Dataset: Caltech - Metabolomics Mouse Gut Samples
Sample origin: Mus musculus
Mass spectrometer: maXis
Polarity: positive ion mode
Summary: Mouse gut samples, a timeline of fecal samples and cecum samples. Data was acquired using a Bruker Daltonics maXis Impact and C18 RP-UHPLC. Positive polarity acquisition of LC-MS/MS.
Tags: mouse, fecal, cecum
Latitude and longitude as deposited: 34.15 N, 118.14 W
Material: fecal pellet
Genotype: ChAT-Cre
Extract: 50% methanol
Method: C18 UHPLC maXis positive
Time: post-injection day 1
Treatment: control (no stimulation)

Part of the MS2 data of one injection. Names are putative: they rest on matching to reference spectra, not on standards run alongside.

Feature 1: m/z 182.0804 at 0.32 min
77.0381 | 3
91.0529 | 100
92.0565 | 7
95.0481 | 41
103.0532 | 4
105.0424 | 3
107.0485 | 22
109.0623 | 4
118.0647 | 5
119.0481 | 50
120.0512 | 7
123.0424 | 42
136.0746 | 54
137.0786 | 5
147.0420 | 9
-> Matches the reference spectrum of Tyrosine. Formula C9H11NO3, ion [M+H]+, structure c1cc(O)ccc1CC(N)C(=O)O. Isomers are not excluded.
Fragment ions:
  77.0381: C6H5+ phenyl
  91.0529: C7H7+ benzyl/tropylium
  95.0481: C6H7O+ (loss of C3H5NO2)
  103.0532: C8H7+ (loss of CH5NO3)
  107.0485: C7H7O+ hydroxybenzyl
  118.0647: C8H8N+ (loss of CH2O2 + H2O)
  119.0481: C8H7O+ (loss of CH5NO2)
  123.0424: C7H7O2+ (loss of C2H5NO)
  136.0746: C8H10NO+ tyrosine immonium

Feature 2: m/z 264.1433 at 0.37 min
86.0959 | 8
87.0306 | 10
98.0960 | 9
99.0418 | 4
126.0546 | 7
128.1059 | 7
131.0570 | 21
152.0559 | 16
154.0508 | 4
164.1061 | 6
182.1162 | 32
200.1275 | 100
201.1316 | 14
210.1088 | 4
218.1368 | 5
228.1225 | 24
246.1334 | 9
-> Likely formula C11H21NO6 ([M+H]+, ion C11H22NO6+). Estimated probability 0.98.
Fragment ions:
  86.0959: C5H12N+
  98.0960: C6H12N+
  126.0546: C6H8NO2+
  128.1059: C7H14NO+
  164.1061: C10H14NO+
  182.1162: C10H16NO2+ (loss of CH6O4)
  200.1275: C10H18NO3+ (loss of CH2O2 + H2O)
  218.1368: C10H20NO4+ (loss of CH2O2)
  228.1225: C11H18NO4+ (loss of 2 H2O)
  246.1334: C11H20NO5+ (loss of H2O)
Structure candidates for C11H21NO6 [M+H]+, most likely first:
  CC(C)CC(NCC(=O)C(O)C(O)CO)C(=O)O, p=0.19
  CC(C)CC(NCC1(O)OCC(O)C1O)C(=O)O (in silico), p=0.16
  something else, p=0.65

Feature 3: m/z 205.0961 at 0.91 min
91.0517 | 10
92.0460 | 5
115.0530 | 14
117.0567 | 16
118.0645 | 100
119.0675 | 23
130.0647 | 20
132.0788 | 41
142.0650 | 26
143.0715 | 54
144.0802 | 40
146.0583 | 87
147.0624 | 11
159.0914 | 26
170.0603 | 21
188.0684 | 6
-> [M+H]+, C11H12N2O2, c12ccccc1[nH]cc2CC(N)C(=O)O, Tryptophan [level 2] A positional isomer or stereoisomer could give the same spectrum.
Fragment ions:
  115.0530: C9H7+ (loss of C2H6N2O2)
  117.0567: C8H7N+•
  118.0645: C8H8N+ (loss of C3H5NO2)
  130.0647: C9H8N+ indolylmethyl (quinolinium)
  142.0650: C10H8N+ (loss of CH5NO2)
  143.0715: C10H9N+•
  144.0802: C10H10N+ (loss of CH3NO2)
  146.0583: C9H8NO+ (loss of C2H5NO)
  159.0914: C10H11N2+ tryptophan immonium

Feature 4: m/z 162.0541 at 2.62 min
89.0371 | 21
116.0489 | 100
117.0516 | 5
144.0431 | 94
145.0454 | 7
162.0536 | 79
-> Likely formula C9H7NO2 ([M+H]+, ion C9H8NO2+). Estimated probability 0.99.
Fragment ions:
  89.0371: C7H5+ (loss of C2H3NO2)
  116.0489: C8H6N+ (loss of CH2O2)
  144.0431: C9H6NO+ (loss of H2O)
  162.0536: C9H8NO2+ precursor
Structure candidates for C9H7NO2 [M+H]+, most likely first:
  2,4-Quinolinediol, Oc1cc(O)c2ccccc2n1, p=0.22
  2,8-Quinolinediol, O=c1ccc2cccc(O)c2[nH]1, p=0.06
  quinoline-2,6-diol, Oc1ccc2nc(O)ccc2c1, p=0.04
  7-hydroxy-1H-quinolin-2-one, O=c1ccc2ccc(O)cc2[nH]1, p=0.04
  something else, p=0.64

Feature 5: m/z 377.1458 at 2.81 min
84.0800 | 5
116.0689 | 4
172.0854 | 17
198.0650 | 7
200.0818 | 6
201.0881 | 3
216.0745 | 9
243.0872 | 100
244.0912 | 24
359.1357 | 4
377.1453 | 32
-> Level 3: C17H20N4O6 | [M+H]+ | Riboflavin or isomer | C(O)(C(O)CO)C(O)Cn1c2nc(=O)[nH]c(=O)c-2nc2cc(C)c(C)cc21.
Fragment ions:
  172.0854: C10H10N3+
  198.0650: C11H8N3O+
  243.0872: C12H11N4O2+
  377.1453: C17H21N4O6+ precursor

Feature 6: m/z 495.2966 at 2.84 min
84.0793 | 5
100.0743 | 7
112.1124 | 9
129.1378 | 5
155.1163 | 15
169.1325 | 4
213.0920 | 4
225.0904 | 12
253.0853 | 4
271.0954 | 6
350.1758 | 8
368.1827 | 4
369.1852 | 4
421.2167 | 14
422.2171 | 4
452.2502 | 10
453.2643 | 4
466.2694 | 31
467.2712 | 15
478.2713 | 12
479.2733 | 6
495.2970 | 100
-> Likely formula C28H38N4O4 ([M+H]+, ion C28H39N4O4+). Estimated probability 0.96.
Fragment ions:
  100.0743: C5H10NO+
  112.1124: C7H14N+
  129.1378: C7H17N2+
  155.1163: C8H15N2O+
  169.1325: C9H17N2O+
  225.0904: C15H13O2+
  253.0853: C16H13O3+
  350.1758: C25H22N2+•
  368.1827: C22H26NO4+
  452.2502: C26H34N3O4+ (loss of C2H5N)
  466.2694: C27H36N3O4+ (loss of CH3N)
  479.2733: C28H37N3O4+•
  495.2970: C28H39N4O4+ precursor
Structure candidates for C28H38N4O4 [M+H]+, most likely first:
  O=C1CC2NCCCNCCCCN(CCCN1)C(=O)CCc1ccc(O)c(c1)Oc1ccc2cc1 (in silico), p=0.08
  O=C1CC2NCCCNCCCCN(CCCN1)C(=O)C(Cc1ccc(O)cc1)c1cc2ccc1O (in silico), p=0.03
  something else, p=0.89

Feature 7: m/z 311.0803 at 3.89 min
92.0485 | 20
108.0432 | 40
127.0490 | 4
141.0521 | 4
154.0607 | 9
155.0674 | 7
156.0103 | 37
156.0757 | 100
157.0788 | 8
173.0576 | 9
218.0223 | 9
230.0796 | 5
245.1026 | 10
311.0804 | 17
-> Putatively Sulfadimethoxine (C12H14N4O4S, [M+H]+): COc1cc(NS(=O)(=O)c2ccc(N)cc2)nc(OC)n1 The isomer Sulfadoxine (COc1ncnc(NS(=O)(=O)c2ccc(N)cc2)c1OC) fits about as well.
Fragment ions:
  92.0485: C6H6N+
  108.0432: C6H6NO+
  127.0490: C5H7N2O2+
  154.0607: C6H8N3O2+
  156.0103: C6H6NO2S+
  156.0757: C6H10N3O2+
  218.0223: C6H8N3O4S+ (loss of C6H7N)
  245.1026: C12H13N4O2+ (loss of H2O2S)
  311.0804: C12H15N4O4S+ precursor

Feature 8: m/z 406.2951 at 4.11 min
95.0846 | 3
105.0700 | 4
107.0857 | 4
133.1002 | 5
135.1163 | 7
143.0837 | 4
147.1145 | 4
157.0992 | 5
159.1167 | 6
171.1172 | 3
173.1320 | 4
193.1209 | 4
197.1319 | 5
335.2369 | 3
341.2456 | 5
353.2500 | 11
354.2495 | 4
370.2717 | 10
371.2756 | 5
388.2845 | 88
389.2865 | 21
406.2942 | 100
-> Likely formula C24H39NO4 ([M+H]+, ion C24H40NO4+). Estimated probability 0.77.
Fragment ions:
  105.0700: C8H9+
  107.0857: C8H11+
  133.1002: C10H13+
  135.1163: C10H15+
  159.1167: C12H15+
  173.1320: C13H17+
  193.1209: C12H17O2+
  197.1319: C15H17+
  341.2456: C23H33O2+ (loss of CH7NO2)
  370.2717: C24H36NO2+ (loss of 2 H2O)
  388.2845: C24H38NO3+ (loss of H2O)
  406.2942: C24H40NO4+ precursor
Structure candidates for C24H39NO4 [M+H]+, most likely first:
  CC(CCC(=O)O)C1CCC2C3C(=NO)CC4CC(O)CCC4(C)C3CCC12C, p=0.13
  CC(CCC(=O)O)C1CCC2C3NC(=O)CC4CC(O)CCC4(C)C3CCC12C, p=0.10
  CC(CCC(=O)O)C1CCC2C3CCC4CC(O)CCC4(C)C3CC(=O)NC12C, p=0.06
  CC(CCC(=O)O)C1CCC2C3C(N)C(=O)C4CC(O)CCC4(C)C3CCC12C (in silico), p=0.06
  CC(CCC(=O)O)C1CCC2C1(C)CCC1C3(C)CCC(O)CC3CC(=O)C12N, p=0.04
  something else, p=0.61

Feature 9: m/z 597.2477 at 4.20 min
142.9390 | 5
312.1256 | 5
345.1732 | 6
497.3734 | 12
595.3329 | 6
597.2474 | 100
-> Unknown.

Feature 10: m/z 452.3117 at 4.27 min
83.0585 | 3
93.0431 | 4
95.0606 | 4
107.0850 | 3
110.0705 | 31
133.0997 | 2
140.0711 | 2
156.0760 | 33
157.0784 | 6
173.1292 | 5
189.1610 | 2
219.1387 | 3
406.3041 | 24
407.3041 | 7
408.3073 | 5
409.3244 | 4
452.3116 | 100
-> Likely formula C24H41N3O5 ([M+H]+, ion C24H42N3O5+). Likely class: Carboxylic acids and derivatives. Estimated probability 0.92.
Fragment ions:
  95.0606: C5H7N2+
  107.0850: C8H11+
  110.0705: C5H8N3+
  133.0997: C10H13+
  156.0760: C6H10N3O2+
  406.3041: C23H40N3O3+ (loss of CH2O2)
  452.3116: C24H42N3O5+ precursor
Structure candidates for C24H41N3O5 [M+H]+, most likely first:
  O=C(O)CCCCCCCCCCCCCCCCC(=O)NC(Cc1cnc[nH]1)C(=O)O (in silico), p=0.12
  O=C(CCCCCCCC1OC1CCCCCCCCO)NC(Cc1cnc[nH]1)C(=O)O (in silico), p=0.04
  something else, p=0.84

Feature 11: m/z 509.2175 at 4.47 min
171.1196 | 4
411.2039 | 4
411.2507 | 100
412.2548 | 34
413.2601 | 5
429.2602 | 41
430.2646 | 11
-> Likely formula C24H38O8S ([M+Na]+, ion C24H38NaO8S+). Likely class: Steroids and steroid derivatives. Estimated probability 0.99.
Fragment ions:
  171.1196: C10H19S+
  411.2507: C24H36NaO4+ (loss of H2O4S)
  429.2602: C24H38NaO5+ (loss of SO3)
Structure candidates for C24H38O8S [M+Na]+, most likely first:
  CC(CCC(=O)O)C1CCC2C3C(O)CC4CC(OS(=O)(=O)O)CCC4(C)C3CC(=O)C12C (in silico), p=0.13
  CC(CCC(=O)O)C1CCC2C3C(OS(=O)(=O)O)CC4CC(=O)CCC4(C)C3CC(O)C12C, p=0.13
  CC(CCC(=O)O)C1CCC2C3C(=O)CC4CC(O)CCC4(C)C3CC(OS(=O)(=O)O)C12C (in silico), p=0.03
  something else, p=0.71

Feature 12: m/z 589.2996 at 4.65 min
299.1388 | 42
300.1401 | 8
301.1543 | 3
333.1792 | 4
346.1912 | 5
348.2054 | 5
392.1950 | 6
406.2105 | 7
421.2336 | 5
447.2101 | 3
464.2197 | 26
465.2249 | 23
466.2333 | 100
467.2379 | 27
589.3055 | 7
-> Likely formula C33H40N4O6 ([M+H]+, ion C33H41N4O6+). Estimated probability 0.99.
Fragment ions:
  299.1388: C17H19N2O3+
  348.2054: C22H26N3O+
  392.1950: C23H26N3O3+
  406.2105: C24H28N3O3+
  464.2197: C31H30NO3+
  465.2249: C28H33O6+
  589.3055: C33H41N4O6+ precursor
Structure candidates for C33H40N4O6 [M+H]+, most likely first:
  CC=C1C(=CC2=NC(=Cc3[nH]c(CC4NC(=O)C(CC)=C4C)c(C)c3CCC(=O)O)C(CCC(=O)O)=C2C)NC(=O)C1C (in silico), p=0.12
  something else, p=0.88

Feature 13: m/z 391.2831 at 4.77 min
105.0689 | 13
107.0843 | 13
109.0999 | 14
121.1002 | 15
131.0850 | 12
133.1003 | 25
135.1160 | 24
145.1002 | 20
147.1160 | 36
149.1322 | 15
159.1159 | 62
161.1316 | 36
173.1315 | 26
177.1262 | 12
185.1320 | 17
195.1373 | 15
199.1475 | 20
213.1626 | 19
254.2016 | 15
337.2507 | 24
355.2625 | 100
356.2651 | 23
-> Likely formula C24H38O4 ([M+H]+, ion C24H39O4+). Likely class: Steroids and steroid derivatives. Estimated probability 0.81.
Fragment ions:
  105.0689: C8H9+
  107.0843: C8H11+
  109.0999: C8H13+
  121.1002: C9H13+
  131.0850: C10H11+
  133.1003: C10H13+
  135.1160: C10H15+
  145.1002: C11H13+
  147.1160: C11H15+
  149.1322: C11H17+
  159.1159: C12H15+
  161.1316: C12H17+
  173.1315: C13H17+
  177.1262: C12H17O+
  185.1320: C14H17+
  195.1373: C12H19O2+
  199.1475: C15H19+
  213.1626: C16H21+
  254.2016: C19H26+•
  337.2507: C24H33O+ (loss of 3 H2O)
  355.2625: C24H35O2+ (loss of 2 H2O)
Structure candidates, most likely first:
  CC(CCC(=O)O)C1CCC2C3CC(=O)C4CC(O)CCC4(C)C3CCC12C as [M+H]+, p=0.16
  3beta,7beta-Dihydroxychol-5-en-24-oic Acid, CC(CCC(=O)O)C1CCC2C3C(O)C=C4CC(O)CCC4(C)C3CCC12C as [M+H]+, p=0.06
  Muricholic acid, CC(CCC(=O)O)C1CCC2C3C(O)C(O)C4CC(O)CCC4(C)C3CCC12C as [M+H-H2O]+, p=0.04
  12alpha-hydroxy-3-oxo-5beta-cholan-24-oate, CC(CCC(=O)O)C1CCC2C3CCC4CC(=O)CCC4(C)C3CC(O)C12C as [M+H]+, p=0.04
  something else, p=0.70

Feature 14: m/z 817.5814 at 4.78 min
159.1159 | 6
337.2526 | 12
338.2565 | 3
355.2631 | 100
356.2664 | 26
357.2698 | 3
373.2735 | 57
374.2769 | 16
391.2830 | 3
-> The ion is C48H81O10+. Estimated probability 1.00.
Fragment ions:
  159.1159: C12H15+
  337.2526: C24H33O+
  355.2631: C24H35O2+
  373.2735: C24H37O3+
Structure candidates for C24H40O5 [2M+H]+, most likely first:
  cholic acid, CC(CCC(=O)O)C1CCC2C3C(O)CC4CC(O)CCC4(C)C3CC(O)C12C, p=0.30
  something else, p=0.70

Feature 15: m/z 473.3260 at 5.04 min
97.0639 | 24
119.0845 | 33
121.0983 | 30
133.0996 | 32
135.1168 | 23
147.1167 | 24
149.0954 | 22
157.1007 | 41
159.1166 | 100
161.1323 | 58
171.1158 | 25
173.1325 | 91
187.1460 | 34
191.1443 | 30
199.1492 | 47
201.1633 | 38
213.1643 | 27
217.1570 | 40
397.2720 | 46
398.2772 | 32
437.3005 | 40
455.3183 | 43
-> The ion is C29H45O5+. Estimated probability 1.00.
Fragment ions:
  97.0639: C6H9O+
  119.0845: C9H11+
  133.0996: C10H13+
  135.1168: C10H15+
  147.1167: C11H15+
  149.0954: C10H13O+
  157.1007: C12H13+
  159.1166: C12H15+
  161.1323: C12H17+
  171.1158: C13H15+
  173.1325: C13H17+
  201.1633: C15H21+
  217.1570: C15H21O+
  397.2720: C26H37O3+ (loss of C3H8O2)
  398.2772: C26H38O3+•
  437.3005: C29H41O3+ (loss of 2 H2O)

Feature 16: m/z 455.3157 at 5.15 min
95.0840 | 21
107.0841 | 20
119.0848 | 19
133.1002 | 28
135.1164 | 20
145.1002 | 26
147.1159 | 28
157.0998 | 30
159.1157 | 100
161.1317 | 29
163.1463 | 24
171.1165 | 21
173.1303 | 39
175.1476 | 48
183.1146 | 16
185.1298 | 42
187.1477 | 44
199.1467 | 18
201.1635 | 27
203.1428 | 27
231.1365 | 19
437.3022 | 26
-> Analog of Machaerogenin (CC1(CO)CC2C3=CCC4C5(C)CCC(O)C(C)(C)C5CCC4(C)C3(C)CCC23CC1OC3=O); mass difference -16.0313, -CH4. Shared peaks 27, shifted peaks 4. That gives C29H42O4 ([M+H]+). Treat the relationship as a lead only.
Fragment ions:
  107.0841: C8H11+
  119.0848: C9H11+
  133.1002: C10H13+
  135.1164: C10H15+
  145.1002: C11H13+
  147.1159: C11H15+
  157.0998: C12H13+
  159.1157: C12H15+
  161.1317: C12H17+
  163.1463: C12H19+
  171.1165: C13H15+
  175.1476: C13H19+
  187.1477: C14H19+
  199.1467: C15H19+
  201.1635: C15H21+

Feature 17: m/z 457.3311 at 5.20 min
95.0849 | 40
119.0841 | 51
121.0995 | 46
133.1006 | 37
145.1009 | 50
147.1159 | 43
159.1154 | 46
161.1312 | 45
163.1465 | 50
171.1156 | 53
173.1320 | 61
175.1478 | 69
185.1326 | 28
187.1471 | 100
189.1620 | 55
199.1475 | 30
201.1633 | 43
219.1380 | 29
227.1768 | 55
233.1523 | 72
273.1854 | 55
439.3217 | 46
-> Likely formula C29H44O4 ([M+H]+, ion C29H45O4+). Estimated probability 0.86.
Fragment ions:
  95.0849: C7H11+
  119.0841: C9H11+
  133.1006: C10H13+
  145.1009: C11H13+
  147.1159: C11H15+
  159.1154: C12H15+
  161.1312: C12H17+
  163.1465: C12H19+
  171.1156: C13H15+
  173.1320: C13H17+
  175.1478: C13H19+
  185.1326: C14H17+
  187.1471: C14H19+
  189.1620: C14H21+
  199.1475: C15H19+
  201.1633: C15H21+
  219.1380: C14H19O2+
  233.1523: C15H21O2+
Structure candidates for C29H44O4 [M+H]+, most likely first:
  30-Norhederagenin, C=C1CCC2(C(=O)O)CCC3(C)C(=CCC4C5(C)CCC(O)C(C)(CO)C5CCC43C)C2C1, p=0.17
  something else, p=0.83

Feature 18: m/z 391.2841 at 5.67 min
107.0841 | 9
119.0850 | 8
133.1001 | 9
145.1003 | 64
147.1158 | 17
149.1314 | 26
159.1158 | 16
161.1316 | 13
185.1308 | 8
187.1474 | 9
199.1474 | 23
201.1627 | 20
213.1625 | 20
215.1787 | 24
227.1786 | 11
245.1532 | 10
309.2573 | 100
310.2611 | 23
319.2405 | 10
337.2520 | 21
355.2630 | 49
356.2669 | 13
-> Level 2: 12-Ketolithocholic acid | C24H38O4 | [M+H]+ | CC(CCC(=O)O)C1CCC2C3CCC4CC(O)CCC4(C)C3CC(=O)C12C.
Fragment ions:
  107.0841: C8H11+
  119.0850: C9H11+
  133.1001: C10H13+
  145.1003: C11H13+
  147.1158: C11H15+
  149.1314: C11H17+
  159.1158: C12H15+
  161.1316: C12H17+
  185.1308: C14H17+
  187.1474: C14H19+
  199.1474: C15H19+
  201.1627: C15H21+
  213.1625: C16H21+
  215.1787: C16H23+
  227.1786: C17H23+
  245.1532: C16H21O2+
  309.2573: C23H33+ (loss of CH6O4)
  319.2405: C24H31+ (loss of H8O4)
  337.2520: C24H33O+ (loss of 3 H2O)
  355.2630: C24H35O2+ (loss of 2 H2O)

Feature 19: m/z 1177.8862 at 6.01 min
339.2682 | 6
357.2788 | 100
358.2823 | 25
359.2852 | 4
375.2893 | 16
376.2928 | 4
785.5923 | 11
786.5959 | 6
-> Not annotated.

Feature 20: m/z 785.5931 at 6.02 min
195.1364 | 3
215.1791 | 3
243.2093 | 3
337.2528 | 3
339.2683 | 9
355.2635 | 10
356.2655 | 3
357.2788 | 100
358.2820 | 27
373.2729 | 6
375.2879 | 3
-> The ion is C48H81O8+. Estimated probability 1.00.
Fragment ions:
  339.2683: C24H35O+
  357.2788: C24H37O2+
  373.2729: C24H37O3+
Structure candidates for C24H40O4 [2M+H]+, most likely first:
  Deoxycholic acid, CC(CCC(=O)O)C1CCC2C3CCC4CC(O)CCC4(C)C3CC(O)C12C, p=0.30
  ChenoDeoxyCholic acid, CC(CCC(=O)O)C1CCC2C3C(O)CC4CC(O)CCC4(C)C3CCC12C, p=0.13
  Hyodeoxycholic acid, CC(CCC(=O)O)C1CCC2C3CC(O)C4CC(O)CCC4(C)C3CCC12C, p=0.05
  CC(CCC(=O)O)C1CCC2C3CCC4CC(O)CCC4(C)C3C(O)CC12C, p=0.04
  1beta,3alpha-Dihydroxy-5beta-cholan-24-oic Acid, CC(CCC(=O)O)C1CCC2C3CCC4CC(O)CC(O)C4(C)C3CCC12C, p=0.03
  something else, p=0.45

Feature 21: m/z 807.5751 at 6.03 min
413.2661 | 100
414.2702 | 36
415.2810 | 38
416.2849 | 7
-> The ion is C48H80NaO8+. Estimated probability 0.96.
Structure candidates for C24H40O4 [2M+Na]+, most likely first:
  ChenoDeoxyCholic acid, CC(CCC(=O)O)C1CCC2C3C(O)CC4CC(O)CCC4(C)C3CCC12C, p=0.12
  Hyodeoxycholic acid, CC(CCC(=O)O)C1CCC2C3CC(O)C4CC(O)CCC4(C)C3CCC12C, p=0.09
  CC(CCC(=O)O)C1CCC2C3CCC4CC(O)CCC4(C)C3C(O)CC12C, p=0.07
  Isodeoxycholic acid, CC(CCC(=O)O)C1CCC2C3C(O)CC4CCCCC4(C)C3CC(O)C12C, p=0.03
  something else, p=0.69

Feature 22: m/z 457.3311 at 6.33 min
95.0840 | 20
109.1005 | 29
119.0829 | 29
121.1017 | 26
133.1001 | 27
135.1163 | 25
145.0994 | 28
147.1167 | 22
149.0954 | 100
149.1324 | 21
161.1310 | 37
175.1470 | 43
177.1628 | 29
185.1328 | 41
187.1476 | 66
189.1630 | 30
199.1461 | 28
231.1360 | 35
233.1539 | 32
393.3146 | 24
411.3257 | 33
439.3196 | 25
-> Likely formula C29H44O4 ([M+H]+, ion C29H45O4+). Estimated probability 0.85.
Fragment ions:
  95.0840: C7H11+
  109.1005: C8H13+
  133.1001: C10H13+
  135.1163: C10H15+
  147.1167: C11H15+
  149.0954: C10H13O+
  149.1324: C11H17+
  161.1310: C12H17+
  175.1470: C13H19+
  177.1628: C13H21+
  187.1476: C14H19+
  189.1630: C14H21+
  199.1461: C15H19+
  231.1360: C15H19O2+
  393.3146: C28H41O+ (loss of CH2O2 + H2O)
  411.3257: C28H43O2+ (loss of CH2O2)
  439.3196: C29H43O3+ (loss of H2O)
Structure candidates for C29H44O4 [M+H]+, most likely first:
  30-Norhederagenin, C=C1CCC2(C(=O)O)CCC3(C)C(=CCC4C5(C)CCC(O)C(C)(CO)C5CCC43C)C2C1, p=0.11
  CC(C)=CCCC1=C2C(CC3(C)C2CC(O)C2C4(C)CCC(O)C(C)C4CCC23C)OC1=O, p=0.04
  something else, p=0.85

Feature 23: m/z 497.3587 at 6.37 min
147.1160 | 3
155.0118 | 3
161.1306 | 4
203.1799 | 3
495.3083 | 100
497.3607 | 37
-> No annotation.

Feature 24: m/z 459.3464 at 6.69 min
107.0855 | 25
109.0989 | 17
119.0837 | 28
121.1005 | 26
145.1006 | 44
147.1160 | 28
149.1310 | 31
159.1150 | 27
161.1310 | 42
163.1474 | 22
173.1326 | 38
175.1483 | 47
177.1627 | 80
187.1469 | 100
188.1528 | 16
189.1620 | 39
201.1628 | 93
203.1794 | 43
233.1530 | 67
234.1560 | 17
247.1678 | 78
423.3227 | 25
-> Likely formula C29H46O4 ([M+H]+, ion C29H47O4+). Estimated probability 0.99.
Fragment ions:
  107.0855: C8H11+
  121.1005: C9H13+
  145.1006: C11H13+
  147.1160: C11H15+
  149.1310: C11H17+
  161.1310: C12H17+
  163.1474: C12H19+
  177.1627: C13H21+
  187.1469: C14H19+
  189.1620: C14H21+
  201.1628: C15H21+
  203.1794: C15H23+
  233.1530: C15H21O2+
  247.1678: C16H23O2+
  423.3227: C29H43O2+ (loss of 2 H2O)

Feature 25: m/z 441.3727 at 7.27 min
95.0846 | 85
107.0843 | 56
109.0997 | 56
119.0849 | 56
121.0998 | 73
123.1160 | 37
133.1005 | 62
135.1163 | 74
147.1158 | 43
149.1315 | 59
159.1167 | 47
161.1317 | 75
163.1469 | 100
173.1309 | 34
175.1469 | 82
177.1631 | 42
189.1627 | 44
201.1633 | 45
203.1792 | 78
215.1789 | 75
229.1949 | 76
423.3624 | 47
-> Level 2: Soyaspongenol C | C30H48O2 | [M+H]+ | CC1(C)C=CC2(C)CCC3(C)C(=CCC4C5(C)CCC(O)C(C)(CO)C5CCC43C)C2C1.
Fragment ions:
  95.0846: C7H11+
  107.0843: C8H11+
  109.0997: C8H13+
  119.0849: C9H11+
  121.0998: C9H13+
  123.1160: C9H15+
  133.1005: C10H13+
  135.1163: C10H15+
  147.1158: C11H15+
  149.1315: C11H17+
  159.1167: C12H15+
  161.1317: C12H17+
  163.1469: C12H19+
  173.1309: C13H17+
  175.1469: C13H19+
  177.1631: C13H21+
  189.1627: C14H21+
  201.1633: C15H21+
  203.1792: C15H23+
  215.1789: C16H23+
  229.1949: C17H25+

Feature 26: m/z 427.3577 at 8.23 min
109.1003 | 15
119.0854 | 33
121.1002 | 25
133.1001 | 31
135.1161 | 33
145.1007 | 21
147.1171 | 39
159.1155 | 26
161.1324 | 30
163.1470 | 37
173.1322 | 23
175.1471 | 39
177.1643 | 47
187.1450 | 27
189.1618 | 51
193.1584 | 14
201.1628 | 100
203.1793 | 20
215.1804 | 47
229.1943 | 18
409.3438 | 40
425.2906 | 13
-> The ion is C29H47O2+. Estimated probability 1.00.
Fragment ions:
  109.1003: C8H13+
  119.0854: C9H11+
  121.1002: C9H13+
  133.1001: C10H13+
  135.1161: C10H15+
  145.1007: C11H13+
  159.1155: C12H15+
  161.1324: C12H17+
  163.1470: C12H19+
  173.1322: C13H17+
  175.1471: C13H19+
  189.1618: C14H21+
  193.1584: C13H21O+
  201.1628: C15H21+
  203.1793: C15H23+
  229.1943: C17H25+
  409.3438: C29H45O+ (loss of H2O)
